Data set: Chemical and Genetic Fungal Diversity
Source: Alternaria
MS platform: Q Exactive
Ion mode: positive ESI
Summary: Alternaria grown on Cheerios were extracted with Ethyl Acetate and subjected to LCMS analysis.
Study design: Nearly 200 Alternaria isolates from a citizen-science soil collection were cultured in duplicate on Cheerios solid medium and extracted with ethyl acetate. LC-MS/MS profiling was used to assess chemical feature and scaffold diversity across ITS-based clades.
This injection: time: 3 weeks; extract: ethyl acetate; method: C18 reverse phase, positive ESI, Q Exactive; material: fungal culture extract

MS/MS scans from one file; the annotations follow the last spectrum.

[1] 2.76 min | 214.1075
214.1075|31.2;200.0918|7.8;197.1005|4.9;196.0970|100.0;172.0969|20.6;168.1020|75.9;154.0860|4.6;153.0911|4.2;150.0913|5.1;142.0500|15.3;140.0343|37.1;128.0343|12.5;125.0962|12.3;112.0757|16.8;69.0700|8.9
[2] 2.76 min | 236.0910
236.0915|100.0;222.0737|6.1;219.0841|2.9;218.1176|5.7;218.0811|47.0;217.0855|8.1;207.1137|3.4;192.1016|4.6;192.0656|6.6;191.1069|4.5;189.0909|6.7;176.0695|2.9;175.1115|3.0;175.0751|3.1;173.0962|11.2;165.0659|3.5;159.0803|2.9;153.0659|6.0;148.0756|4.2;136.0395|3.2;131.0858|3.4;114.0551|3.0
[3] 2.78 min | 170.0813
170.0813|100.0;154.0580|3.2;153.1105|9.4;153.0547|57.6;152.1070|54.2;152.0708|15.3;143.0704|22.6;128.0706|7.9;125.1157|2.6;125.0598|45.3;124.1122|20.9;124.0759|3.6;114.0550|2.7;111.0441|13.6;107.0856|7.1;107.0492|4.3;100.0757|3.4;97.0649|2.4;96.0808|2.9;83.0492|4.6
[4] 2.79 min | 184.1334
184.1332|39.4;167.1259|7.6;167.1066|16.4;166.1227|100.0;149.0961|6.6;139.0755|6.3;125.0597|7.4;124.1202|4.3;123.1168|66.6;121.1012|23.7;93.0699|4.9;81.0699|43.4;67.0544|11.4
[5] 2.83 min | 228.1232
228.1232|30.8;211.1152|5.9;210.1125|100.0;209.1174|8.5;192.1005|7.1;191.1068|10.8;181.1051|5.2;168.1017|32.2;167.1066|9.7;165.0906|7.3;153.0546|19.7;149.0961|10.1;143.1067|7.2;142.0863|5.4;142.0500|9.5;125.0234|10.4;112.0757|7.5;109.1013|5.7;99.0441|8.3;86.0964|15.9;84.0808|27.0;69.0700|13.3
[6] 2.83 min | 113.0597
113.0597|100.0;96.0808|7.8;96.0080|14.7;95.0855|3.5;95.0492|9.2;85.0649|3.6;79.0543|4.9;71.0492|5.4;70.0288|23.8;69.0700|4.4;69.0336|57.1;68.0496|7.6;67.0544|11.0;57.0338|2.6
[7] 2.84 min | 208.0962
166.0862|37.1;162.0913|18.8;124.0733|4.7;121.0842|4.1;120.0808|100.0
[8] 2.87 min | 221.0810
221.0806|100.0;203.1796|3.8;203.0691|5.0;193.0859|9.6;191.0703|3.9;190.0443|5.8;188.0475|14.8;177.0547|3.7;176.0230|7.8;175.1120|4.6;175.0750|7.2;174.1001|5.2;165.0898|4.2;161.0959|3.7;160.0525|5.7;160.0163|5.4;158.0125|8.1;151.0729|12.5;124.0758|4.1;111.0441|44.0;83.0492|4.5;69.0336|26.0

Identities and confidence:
1 (214.1075): Fragments: 196.0970 C10H14NO3+, 172.0969 C8H14NO3+, 168.1020 C9H14NO2+, 140.0343 C6H6NO3+. Likely formula C10H15NO4 ([M+H]+, ion C10H16NO4+).
2 (236.0910): Assigned ions: 218.0811 C12H12NO3+, 192.1016 C11H14NO2+, 192.0656 C10H10NO3+. Composition C12H14NO4+; not identified further.
3 (170.0813): Composition C8H12NO3+; not identified further.
4 (184.1334): Peaks explained: 166.1227 C10H16NO+, 123.1168 C9H15+. Composition C10H18NO2+; not identified further.
5 (228.1232): Main product ions: 210.1125 C11H16NO3+, 168.1017 C9H14NO2+. Likely formula C11H17NO4 ([M+H]+, ion C11H18NO4+).
6 (113.0597): Composition C6H9O2+; not identified further.
Chance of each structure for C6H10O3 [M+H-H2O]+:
- (Hydroxyethyl)methacrylate, C=C(C)C(=O)OCCO 0.14
- none of these 0.86
7 (208.0962): [M+H]+, C11H13NO3, CC(=O)NC(Cc1ccccc1)C(=O)O, N-acetylphenylalanine [level 2]
8 (221.0810): Composition C12H13O4+; not identified further.
